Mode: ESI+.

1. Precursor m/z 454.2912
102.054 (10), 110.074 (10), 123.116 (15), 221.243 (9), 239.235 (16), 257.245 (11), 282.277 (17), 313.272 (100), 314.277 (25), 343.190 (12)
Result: Lipid: LPE 16:0 (C21H44NO7P, [M+H]+). Branching and the place of the chain on the backbone are not determined. RT 386 s.
Peak assignments: 313.272 C19H37O3+; 282.277 C18H36NO+; 257.245 C16H33O2+; 239.235 C16H31O+; 123.116 C9H15+; 102.054 C4H8NO2+

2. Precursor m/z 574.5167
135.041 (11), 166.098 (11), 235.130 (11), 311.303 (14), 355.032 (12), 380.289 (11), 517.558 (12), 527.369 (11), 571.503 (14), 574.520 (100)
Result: Not annotated. RT 707 s.

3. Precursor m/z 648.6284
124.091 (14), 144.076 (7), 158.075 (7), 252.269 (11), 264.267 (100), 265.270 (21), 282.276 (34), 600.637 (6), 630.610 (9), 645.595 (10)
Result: Fragments are those of a ceramide. Mass fits Cer 18:1;O2/24:1, C42H81NO3, as [M+H]+. Double-bond positions are not determined. RT 783 s.
Peak assignments: 264.267 C18H34N+; 252.269 C17H34N+

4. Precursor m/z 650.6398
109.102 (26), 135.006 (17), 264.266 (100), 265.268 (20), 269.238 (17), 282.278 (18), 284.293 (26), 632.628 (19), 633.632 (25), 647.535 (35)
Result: Head-group and chain ions give ceramide: Cer 18:1;O2/24:0, C42H83NO3, [M+H]+. RT 717 s.
Peak assignments: 632.628 C42H82NO2+ (loss of H2O); 284.293 C18H38NO+; 282.278 C18H36NO+; 264.266 C18H34N+; 109.102 C8H13+

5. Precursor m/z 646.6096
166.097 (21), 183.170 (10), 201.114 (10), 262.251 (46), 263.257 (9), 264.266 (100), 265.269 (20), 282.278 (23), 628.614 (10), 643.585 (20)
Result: ceramide; Cer 42:3;O2; C42H79NO3; [M+H]+. RT 632 s.
Peak assignments: 282.278 C18H36NO+; 264.266 C18H34N+; 262.251 C18H32N+

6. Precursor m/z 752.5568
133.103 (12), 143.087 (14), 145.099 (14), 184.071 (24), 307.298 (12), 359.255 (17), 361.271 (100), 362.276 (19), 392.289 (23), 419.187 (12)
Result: The ion is C43H79NO7P+. Class: Glycerophospholipids. RT 413 s.
Peak assignments: 392.289 C20H43NO4P+; 361.271 C23H37O3+; 359.255 C23H35O3+; 307.298 C21H39O+

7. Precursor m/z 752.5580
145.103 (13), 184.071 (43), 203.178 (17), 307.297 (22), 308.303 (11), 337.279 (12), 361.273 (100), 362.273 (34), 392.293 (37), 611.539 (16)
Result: The ion is C43H79NO7P+. Class: Glycerophospholipids. RT 450 s.
Peak assignments: 611.539 C41H71O3+; 361.273 C23H37O3+; 307.297 C21H39O+; 203.178 C15H23+

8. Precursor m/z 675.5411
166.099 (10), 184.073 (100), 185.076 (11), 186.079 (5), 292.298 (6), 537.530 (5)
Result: SM 32:1;O2, C37H75N2O6P, [M+H]+; sphingomyelin by its class-specific fragments. Only the total of carbons and double bonds is known. RT 587 s.
Peak assignments: 537.530 C34H69N2O2+; 292.298 C20H38N+

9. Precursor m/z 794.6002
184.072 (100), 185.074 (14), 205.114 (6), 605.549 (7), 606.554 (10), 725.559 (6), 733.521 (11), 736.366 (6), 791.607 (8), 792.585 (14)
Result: ether phosphatidylcholine; PC O-38:5; C46H84NO7P; [M+H]+. RT 643 s.
Peak assignments: 606.554 C35H77NO4P+; 605.549 C39H73O4+

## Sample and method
Sample origin: Homo sapiens
MS platform: maXis
Study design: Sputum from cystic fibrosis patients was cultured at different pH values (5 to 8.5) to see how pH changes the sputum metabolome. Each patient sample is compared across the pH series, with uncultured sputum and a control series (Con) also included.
Treatment: uncultured sputum
Clinical group: cystic fibrosis
Material: cystic fibrosis sputum
Title: WinCF pH Experiment Dec 2015
